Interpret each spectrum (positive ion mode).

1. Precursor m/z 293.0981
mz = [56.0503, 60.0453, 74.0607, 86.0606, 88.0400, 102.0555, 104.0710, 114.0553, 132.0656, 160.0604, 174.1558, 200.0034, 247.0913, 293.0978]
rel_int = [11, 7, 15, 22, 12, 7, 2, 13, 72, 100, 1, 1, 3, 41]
EDTA, C10H16N2O8, [M+H]+, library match (level 2). SMILES O=C(O)CN(CCN(CC(=O)O)CC(=O)O)CC(=O)O. Belongs to Carboxylic acids and derivatives. RT = 286 s.
Peak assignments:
- 56.0503 = C3H6N+
- 60.0453 = C2H6NO+
- 74.0607 = C3H8NO+
- 86.0606 = C4H8NO+
- 88.0400 = C3H6NO2+
- 102.0555 = C4H8NO2+ (loss of C6H9NO6)
- 104.0710 = C4H10NO2+ (loss of C6H7NO6)
- 114.0553 = C5H8NO2+ (loss of C5H9NO6)
- 132.0656 = C5H10NO3+ (loss of C5H7NO5)
- 160.0604 = C6H10NO4+ (*CCN(CC(=O)O)CC(=O)O)
- 293.0978 = C10H17N2O8+ precursor

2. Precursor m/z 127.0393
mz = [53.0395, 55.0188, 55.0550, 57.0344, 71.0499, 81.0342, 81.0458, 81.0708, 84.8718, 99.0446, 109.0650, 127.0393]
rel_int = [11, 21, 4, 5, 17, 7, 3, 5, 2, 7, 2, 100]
Composition C6H7O3+; not identified further. Class: Pyrans. (p = 1.00). RT = 288 s.
Peak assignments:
- 53.0395 = C4H5+ (loss of C2H2O3)
- 55.0188 = C3H3O+ (loss of C3H4O2)
- 55.0550 = C4H7+ (loss of C2O3)
- 57.0344 = C3H5O+ (loss of C3H2O2)
- 71.0499 = C4H7O+ (loss of C2O2)
- 81.0342 = C5H5O+ (loss of CH2O2)
- 99.0446 = C5H7O2+ (loss of CO)
- 127.0393 = C6H7O3+ precursor

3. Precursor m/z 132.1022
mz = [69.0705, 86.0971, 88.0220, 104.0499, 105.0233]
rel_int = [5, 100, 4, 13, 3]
C6H14NO2+; most likely C6H13NO2 as [M+H]+. No structure assigned. Class: Carboxylic acids and derivatives. (p = 0.99). RT = 288 s.
Peak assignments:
- 69.0705 = C5H9+ (loss of CH5NO2)
- 86.0971 = C5H12N+ (loss of CH2O2)
Ranked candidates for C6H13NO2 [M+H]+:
- Leucine, CC(C)CC(N)C(=O)O, p=9%
- Isoleucine, CCC(C)C(N)C(=O)O, p=5%
- Norleucine, CCCCC(N)C(=O)O, p=4%
- none of these, p=82%

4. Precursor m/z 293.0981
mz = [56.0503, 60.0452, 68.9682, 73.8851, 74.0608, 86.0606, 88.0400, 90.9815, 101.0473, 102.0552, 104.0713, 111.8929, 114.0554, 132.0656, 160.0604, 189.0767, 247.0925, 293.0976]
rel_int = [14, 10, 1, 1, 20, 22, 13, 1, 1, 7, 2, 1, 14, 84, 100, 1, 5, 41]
C10H16N2O8, seen as [M+H]+. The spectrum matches EDTA, O=C(O)CN(CCN(CC(=O)O)CC(=O)O)CC(=O)O (MSI level 2). (Organic acids and derivatives / Carboxylic acids and derivatives). RT = 291 s.
Peak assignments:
- 56.0503 = C3H6N+
- 60.0452 = C2H6NO+
- 74.0608 = C3H8NO+
- 86.0606 = C4H8NO+
- 88.0400 = C3H6NO2+
- 102.0552 = C4H8NO2+ (loss of C6H9NO6)
- 104.0713 = C4H10NO2+ (loss of C6H7NO6)
- 114.0554 = C5H8NO2+ (loss of C5H9NO6)
- 132.0656 = C5H10NO3+ (loss of C5H7NO5)
- 160.0604 = C6H10NO4+ (*CCN(CC(=O)O)CC(=O)O)
- 247.0925 = C9H15N2O6+ (loss of CH2O2)
- 293.0976 = C10H17N2O8+ precursor

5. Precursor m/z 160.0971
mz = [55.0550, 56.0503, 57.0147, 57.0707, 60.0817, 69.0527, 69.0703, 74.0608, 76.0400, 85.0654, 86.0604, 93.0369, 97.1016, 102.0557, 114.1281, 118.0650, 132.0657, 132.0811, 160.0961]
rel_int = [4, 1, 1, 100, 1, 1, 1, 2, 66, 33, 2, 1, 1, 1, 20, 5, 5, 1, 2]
C7H14NO3+; most likely C7H13NO3 as [M+H]+. No structure assigned. Class: Carboxylic acids and derivatives. (p = 0.98). RT = 294 s.
Peak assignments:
- 57.0707 = C4H9+ (loss of C3H5NO3)
- 76.0400 = C2H6NO2+ (loss of C5H8O)
- 85.0654 = C5H9O+ (loss of C2H5NO2)
- 132.0657 = C5H10NO3+ (loss of C2H4)
- 160.0961 = C7H14NO3+ precursor
Ranked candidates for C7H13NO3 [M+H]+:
- Gly-C5:0, CCCCC(=O)NCC(=O)O, p=11%
- none of these, p=89%

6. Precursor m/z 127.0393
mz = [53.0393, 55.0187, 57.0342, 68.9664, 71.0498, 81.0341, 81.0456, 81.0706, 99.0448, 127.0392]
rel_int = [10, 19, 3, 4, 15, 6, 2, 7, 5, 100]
Composition C6H7O3+; not identified further. Class: Pyrans. (p = 1.00). RT = 294 s.
Peak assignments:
- 53.0393 = C4H5+ (loss of C2H2O3)
- 55.0187 = C3H3O+ (loss of C3H4O2)
- 57.0342 = C3H5O+ (loss of C3H2O2)
- 71.0498 = C4H7O+ (loss of C2O2)
- 81.0341 = C5H5O+ (loss of CH2O2)
- 99.0448 = C5H7O2+ (loss of CO)
- 127.0392 = C6H7O3+ precursor

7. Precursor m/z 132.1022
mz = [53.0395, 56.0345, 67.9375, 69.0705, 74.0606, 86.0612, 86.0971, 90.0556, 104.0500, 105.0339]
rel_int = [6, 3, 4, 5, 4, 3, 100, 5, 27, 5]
C6H14NO2+; most likely C6H13NO2 as [M+H]+. No structure assigned. Class: Carboxylic acids and derivatives. (p = 0.97). RT = 295 s.
Peak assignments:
- 53.0395 = C4H5+ (loss of C2H9NO2)
- 69.0705 = C5H9+ (loss of CH5NO2)
- 86.0971 = C5H12N+ (loss of CH2O2)
- 90.0556 = C3H8NO2+ (loss of C3H6)
Ranked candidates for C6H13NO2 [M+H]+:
- Leucine, CC(C)CC(N)C(=O)O, p=9%
- Isoleucine, CCC(C)C(N)C(=O)O, p=5%
- Norleucine, CCCCC(N)C(=O)O, p=4%
- none of these, p=82%

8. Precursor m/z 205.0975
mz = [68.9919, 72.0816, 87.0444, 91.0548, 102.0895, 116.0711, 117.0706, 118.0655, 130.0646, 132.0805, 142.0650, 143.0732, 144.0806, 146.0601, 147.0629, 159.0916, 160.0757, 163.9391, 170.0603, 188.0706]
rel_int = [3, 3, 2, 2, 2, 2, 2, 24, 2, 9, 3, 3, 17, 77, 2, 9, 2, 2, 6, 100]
C11H12N2O2, seen as [M+H]+. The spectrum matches Tryptophan, [nH]1cc(CC(N)C(=O)O)c2ccccc12 (MSI level 2). The spectrum does not separate it from O=C(O)CNCc1c[nH]c2ccccc12. Class: Organoheterocyclic compounds > Indoles and derivatives. RT = 296 s.
Peak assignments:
- 91.0548 = C7H7+ (loss of C4H6N2O2)
- 118.0655 = C8H8N+ (loss of C3H5NO2)
- 132.0805 = C9H10N+ (loss of C2H3NO2)
- 142.0650 = C10H8N+ (loss of CH5NO2)
- 144.0806 = C10H10N+ (loss of CH3NO2)
- 146.0601 = C9H8NO+ (loss of C2H5NO)
- 159.0916 = C10H11N2+ (loss of CH2O2)
- 160.0757 = C10H10NO+ (loss of CH3NO)
- 170.0603 = C11H8NO+ (loss of H2O + NH3)
- 188.0706 = C11H10NO2+ (loss of NH3)

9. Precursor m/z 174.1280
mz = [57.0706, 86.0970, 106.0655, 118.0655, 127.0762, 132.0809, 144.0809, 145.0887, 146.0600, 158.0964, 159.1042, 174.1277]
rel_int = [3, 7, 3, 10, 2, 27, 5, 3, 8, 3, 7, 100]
Level 3: C12H15N | [M+H]+ | 2,2,4-Trimethyl-1,2-dihydroquinoline or isomer | CC1=CC(C)(C)Nc2ccccc21. (Organoheterocyclic compounds / Quinolines and derivatives). RT = 296 s.
Peak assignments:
- 118.0655 = C8H8N+ (loss of C4H8)
- 132.0809 = C9H10N+ (loss of C3H6)
- 144.0809 = C10H10N+ (loss of C2H6)
- 145.0887 = C10H11N+•
- 158.0964 = C11H12N+ (loss of CH4)
- 159.1042 = C11H13N+•
- 174.1277 = C12H16N+ precursor

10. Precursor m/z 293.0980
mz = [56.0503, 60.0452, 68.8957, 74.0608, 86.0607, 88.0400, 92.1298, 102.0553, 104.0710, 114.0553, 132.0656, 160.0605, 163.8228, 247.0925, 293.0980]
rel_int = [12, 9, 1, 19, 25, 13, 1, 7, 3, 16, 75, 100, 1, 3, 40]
EDTA, C10H16N2O8, [M+H]+, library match (level 2). SMILES O=C(O)CN(CCN(CC(=O)O)CC(=O)O)CC(=O)O. Compound class: Carboxylic acids and derivatives. RT = 297 s.
Peak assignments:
- 56.0503 = C3H6N+
- 60.0452 = C2H6NO+
- 74.0608 = C3H8NO+
- 86.0607 = C4H8NO+
- 88.0400 = C3H6NO2+
- 102.0553 = C4H8NO2+ (loss of C6H9NO6)
- 104.0710 = C4H10NO2+ (loss of C6H7NO6)
- 114.0553 = C5H8NO2+ (loss of C5H9NO6)
- 132.0656 = C5H10NO3+ (loss of C5H7NO5)
- 160.0605 = C6H10NO4+ (*CCN(CC(=O)O)CC(=O)O)
- 247.0925 = C9H15N2O6+ (loss of CH2O2)
- 293.0980 = C10H17N2O8+ precursor

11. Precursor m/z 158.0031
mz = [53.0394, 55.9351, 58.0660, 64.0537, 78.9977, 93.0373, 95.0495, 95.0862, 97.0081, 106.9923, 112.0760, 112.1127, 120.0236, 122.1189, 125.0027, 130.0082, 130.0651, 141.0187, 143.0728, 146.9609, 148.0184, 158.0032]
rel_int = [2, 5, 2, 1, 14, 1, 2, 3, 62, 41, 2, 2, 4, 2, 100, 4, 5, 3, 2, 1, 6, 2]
No confident match or formula. RT = 298 s

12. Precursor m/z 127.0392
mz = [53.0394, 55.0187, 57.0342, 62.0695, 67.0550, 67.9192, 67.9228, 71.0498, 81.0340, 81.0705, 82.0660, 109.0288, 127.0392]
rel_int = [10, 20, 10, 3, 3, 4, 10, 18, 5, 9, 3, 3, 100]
Composition C6H7O3+; not identified further. Class: Pyrans. (p = 1.00). RT = 300 s.
Peak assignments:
- 53.0394 = C4H5+ (loss of C2H2O3)
- 55.0187 = C3H3O+ (loss of C3H4O2)
- 57.0342 = C3H5O+ (loss of C3H2O2)
- 71.0498 = C4H7O+ (loss of C2O2)
- 81.0340 = C5H5O+ (loss of CH2O2)
- 109.0288 = C6H5O2+ (loss of H2O)
- 127.0392 = C6H7O3+ precursor

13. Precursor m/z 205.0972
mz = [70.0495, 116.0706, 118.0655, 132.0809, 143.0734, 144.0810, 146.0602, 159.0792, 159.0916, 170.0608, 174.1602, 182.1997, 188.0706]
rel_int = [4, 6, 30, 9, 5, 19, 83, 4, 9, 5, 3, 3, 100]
Neutral formula C11H12N2O2 ([M+H]+); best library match Tryptophan, SMILES NC(Cc1c[nH]c2ccccc12)C(=O)O. The isomer O=C(O)CNCc1c[nH]c2ccccc12 fits about as well. Compound class: Organoheterocyclic compounds > Indoles and derivatives. RT = 302 s.
Peak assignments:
- 118.0655 = C8H8N+ (loss of C3H5NO2)
- 132.0809 = C9H10N+ (loss of C2H3NO2)
- 144.0810 = C10H10N+ (loss of CH3NO2)
- 146.0602 = C9H8NO+ (loss of C2H5NO)
- 159.0916 = C10H11N2+ (loss of CH2O2)
- 170.0608 = C11H8NO+ (loss of H2O + NH3)
- 188.0706 = C11H10NO2+ (loss of NH3)

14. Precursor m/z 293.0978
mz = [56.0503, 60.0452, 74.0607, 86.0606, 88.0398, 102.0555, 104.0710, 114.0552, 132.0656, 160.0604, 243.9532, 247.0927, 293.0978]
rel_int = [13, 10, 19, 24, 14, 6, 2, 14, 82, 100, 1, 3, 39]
C10H16N2O8, seen as [M+H]+. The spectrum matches EDTA, O=C(O)CN(CCN(CC(=O)O)CC(=O)O)CC(=O)O (MSI level 2). (Organic acids and derivatives > Carboxylic acids and derivatives). RT = 302 s.
Peak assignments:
- 56.0503 = C3H6N+
- 60.0452 = C2H6NO+
- 74.0607 = C3H8NO+
- 86.0606 = C4H8NO+
- 88.0398 = C3H6NO2+
- 102.0555 = C4H8NO2+ (loss of C6H9NO6)
- 104.0710 = C4H10NO2+ (loss of C6H7NO6)
- 114.0552 = C5H8NO2+ (loss of C5H9NO6)
- 132.0656 = C5H10NO3+ (loss of C5H7NO5)
- 160.0604 = C6H10NO4+ (*CCN(CC(=O)O)CC(=O)O)
- 247.0927 = C9H15N2O6+ (loss of CH2O2)
- 293.0978 = C10H17N2O8+ precursor

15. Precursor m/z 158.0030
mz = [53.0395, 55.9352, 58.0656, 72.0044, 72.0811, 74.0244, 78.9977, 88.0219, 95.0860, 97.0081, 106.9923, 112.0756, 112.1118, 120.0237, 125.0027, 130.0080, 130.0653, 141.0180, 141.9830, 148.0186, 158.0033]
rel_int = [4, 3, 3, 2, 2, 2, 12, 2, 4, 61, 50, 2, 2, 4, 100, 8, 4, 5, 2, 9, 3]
No confident match or formula. RT = 305 s

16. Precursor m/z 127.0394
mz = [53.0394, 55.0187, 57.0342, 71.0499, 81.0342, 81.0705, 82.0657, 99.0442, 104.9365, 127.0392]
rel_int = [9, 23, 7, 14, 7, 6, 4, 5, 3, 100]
Composition C6H7O3+; not identified further. Class: Pyrans. (p = 1.00). RT = 307 s.
Peak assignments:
- 53.0394 = C4H5+ (loss of C2H2O3)
- 55.0187 = C3H3O+ (loss of C3H4O2)
- 57.0342 = C3H5O+ (loss of C3H2O2)
- 71.0499 = C4H7O+ (loss of C2O2)
- 81.0342 = C5H5O+ (loss of CH2O2)
- 99.0442 = C5H7O2+ (loss of CO)
- 127.0392 = C6H7O3+ precursor

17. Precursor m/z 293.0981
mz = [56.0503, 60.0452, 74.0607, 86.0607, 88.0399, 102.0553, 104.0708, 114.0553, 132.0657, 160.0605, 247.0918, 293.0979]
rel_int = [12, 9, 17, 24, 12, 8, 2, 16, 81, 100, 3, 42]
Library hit: EDTA; C10H16N2O8; [M+H]+; O=C(O)CN(CCN(CC(=O)O)CC(=O)O)CC(=O)O. Belongs to Organic acids and derivatives / Carboxylic acids and derivatives. RT = 308 s.
Peak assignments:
- 56.0503 = C3H6N+
- 60.0452 = C2H6NO+
- 74.0607 = C3H8NO+
- 86.0607 = C4H8NO+
- 88.0399 = C3H6NO2+
- 102.0553 = C4H8NO2+ (loss of C6H9NO6)
- 104.0708 = C4H10NO2+ (loss of C6H7NO6)
- 114.0553 = C5H8NO2+ (loss of C5H9NO6)
- 132.0657 = C5H10NO3+ (loss of C5H7NO5)
- 160.0605 = C6H10NO4+ (*CCN(CC(=O)O)CC(=O)O)
- 293.0979 = C10H17N2O8+ precursor

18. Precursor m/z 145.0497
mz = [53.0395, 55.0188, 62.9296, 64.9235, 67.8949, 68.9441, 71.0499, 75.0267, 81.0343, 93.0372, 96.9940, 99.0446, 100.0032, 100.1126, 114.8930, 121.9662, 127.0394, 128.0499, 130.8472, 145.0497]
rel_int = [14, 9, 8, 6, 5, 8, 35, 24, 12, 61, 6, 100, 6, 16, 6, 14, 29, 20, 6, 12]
Composition C6H9O4+; not identified further. This ion alone may not settle the call. (p = 0.90). RT = 309 s.
Peak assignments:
- 53.0395 = C4H5+ (loss of C2H4O4)
- 55.0188 = C3H3O+ (loss of C3H6O3)
- 71.0499 = C4H7O+ (loss of C2H2O3)
- 81.0343 = C5H5O+ (loss of CH2O2 + H2O)
- 99.0446 = C5H7O2+ (loss of CH2O2)
- 127.0394 = C6H7O3+ (loss of H2O)
- 145.0497 = C6H9O4+ precursor

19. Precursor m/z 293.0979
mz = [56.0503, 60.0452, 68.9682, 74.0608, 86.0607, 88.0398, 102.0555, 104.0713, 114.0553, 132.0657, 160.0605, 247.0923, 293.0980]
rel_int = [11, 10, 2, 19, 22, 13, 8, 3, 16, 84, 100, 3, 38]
C10H16N2O8, seen as [M+H]+. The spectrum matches EDTA, OC(=O)CN(CCN(CC(=O)O)CC(=O)O)CC(=O)O (MSI level 2). Compound class: Organic acids and derivatives > Carboxylic acids and derivatives. RT = 313 s.
Peak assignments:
- 56.0503 = C3H6N+
- 60.0452 = C2H6NO+
- 74.0608 = C3H8NO+
- 86.0607 = C4H8NO+
- 88.0398 = C3H6NO2+
- 102.0555 = C4H8NO2+ (loss of C6H9NO6)
- 104.0713 = C4H10NO2+ (loss of C6H7NO6)
- 114.0553 = C5H8NO2+ (loss of C5H9NO6)
- 132.0657 = C5H10NO3+ (loss of C5H7NO5)
- 160.0605 = C6H10NO4+ (*CCN(CC(=O)O)CC(=O)O)
- 247.0923 = C9H15N2O6+ (loss of CH2O2)
- 293.0980 = C10H17N2O8+ precursor

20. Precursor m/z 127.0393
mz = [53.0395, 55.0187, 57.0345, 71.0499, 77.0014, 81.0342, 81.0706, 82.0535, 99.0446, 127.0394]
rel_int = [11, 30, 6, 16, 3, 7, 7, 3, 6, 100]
Composition C6H7O3+; not identified further. Class: Pyrans. (p = 1.00). RT = 314 s.
Peak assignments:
- 53.0395 = C4H5+ (loss of C2H2O3)
- 55.0187 = C3H3O+ (loss of C3H4O2)
- 57.0345 = C3H5O+ (loss of C3H2O2)
- 71.0499 = C4H7O+ (loss of C2O2)
- 81.0342 = C5H5O+ (loss of CH2O2)
- 99.0446 = C5H7O2+ (loss of CO)
- 127.0394 = C6H7O3+ precursor

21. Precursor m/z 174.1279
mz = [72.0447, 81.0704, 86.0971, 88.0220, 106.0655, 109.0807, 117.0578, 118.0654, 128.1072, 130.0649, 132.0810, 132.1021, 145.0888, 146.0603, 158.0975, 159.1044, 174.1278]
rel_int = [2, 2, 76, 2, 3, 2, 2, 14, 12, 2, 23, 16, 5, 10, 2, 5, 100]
Composition C12H16N+; not identified further. (p = 1.00). RT = 316 s.
Peak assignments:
- 86.0971 = C5H12N+ (loss of C7H4)
- 118.0654 = C8H8N+ (loss of C4H8)
- 132.0810 = C9H10N+ (loss of C3H6)
- 174.1278 = C12H16N+ precursor
Ranked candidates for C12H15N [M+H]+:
- 2,2,4-Trimethyl-1,2-dihydroquinoline, CC1=CC(C)(C)Nc2ccccc21, p=35%
- none of these, p=65%

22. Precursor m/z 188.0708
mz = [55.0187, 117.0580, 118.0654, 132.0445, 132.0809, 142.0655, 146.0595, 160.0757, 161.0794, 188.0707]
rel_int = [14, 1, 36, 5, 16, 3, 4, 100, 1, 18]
Composition C11H10NO2+; not identified further. (p = 1.00). RT = 318 s.
Peak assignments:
- 55.0187 = C3H3O+ (loss of C8H7NO)
- 118.0654 = C8H8N+ (loss of C3H2O2)
- 132.0445 = C8H6NO+ (loss of C3H4O)
- 132.0809 = C9H10N+ (loss of C2O2)
- 160.0757 = C10H10NO+ (loss of CO)
- 188.0707 = C11H10NO2+ precursor

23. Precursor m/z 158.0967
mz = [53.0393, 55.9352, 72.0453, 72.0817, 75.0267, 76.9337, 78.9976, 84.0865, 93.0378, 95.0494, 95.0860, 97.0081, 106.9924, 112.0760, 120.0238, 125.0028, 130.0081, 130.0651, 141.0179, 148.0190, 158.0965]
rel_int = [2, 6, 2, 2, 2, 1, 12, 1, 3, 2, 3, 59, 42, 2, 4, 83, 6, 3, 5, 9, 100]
No confident match or formula. RT = 318 s

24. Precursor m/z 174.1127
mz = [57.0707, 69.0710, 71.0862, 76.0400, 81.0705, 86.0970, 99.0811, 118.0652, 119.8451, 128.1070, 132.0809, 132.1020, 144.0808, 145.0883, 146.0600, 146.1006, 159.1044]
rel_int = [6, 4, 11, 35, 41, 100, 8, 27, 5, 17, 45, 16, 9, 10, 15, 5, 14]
C8H16NO3+; most likely C8H15NO3 as [M+H]+. No structure assigned. Class: Carboxylic acids and derivatives. (p = 0.98). RT = 319 s.
Peak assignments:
- 57.0707 = C4H9+ (loss of C4H7NO3)
- 69.0710 = C5H9+ (loss of C3H7NO3)
- 71.0862 = C5H11+ (loss of C3H5NO3)
- 76.0400 = C2H6NO2+ (loss of C6H10O)
- 81.0705 = C6H9+ (loss of C2H7NO3)
- 86.0970 = C5H12N+ (loss of C3H4O3)
- 99.0811 = C6H11O+ (loss of C2H5NO2)
- 128.1070 = C7H14NO+ (loss of CH2O2)
- 132.1020 = C6H14NO2+ (loss of C2H2O)

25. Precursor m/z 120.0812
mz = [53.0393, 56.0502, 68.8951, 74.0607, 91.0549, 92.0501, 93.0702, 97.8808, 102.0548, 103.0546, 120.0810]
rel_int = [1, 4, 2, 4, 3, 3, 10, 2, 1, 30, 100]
Composition C8H10N+; not identified further. (p = 1.00). RT = 319 s.
Peak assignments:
- 53.0393 = C4H5+ (loss of C4H5N)
- 56.0502 = C3H6N+ (loss of C5H4)
- 91.0549 = C7H7+ (loss of CH3N)
- 92.0501 = C6H6N+ (loss of C2H4)
- 93.0702 = C7H9+ (loss of HCN)
- 103.0546 = C8H7+ (loss of NH3)
- 120.0810 = C8H10N+ precursor

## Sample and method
Organism: Mus musculus domesticus
Mass spectrometer: Q Exactive
Sample metadata: material: serum
Dataset: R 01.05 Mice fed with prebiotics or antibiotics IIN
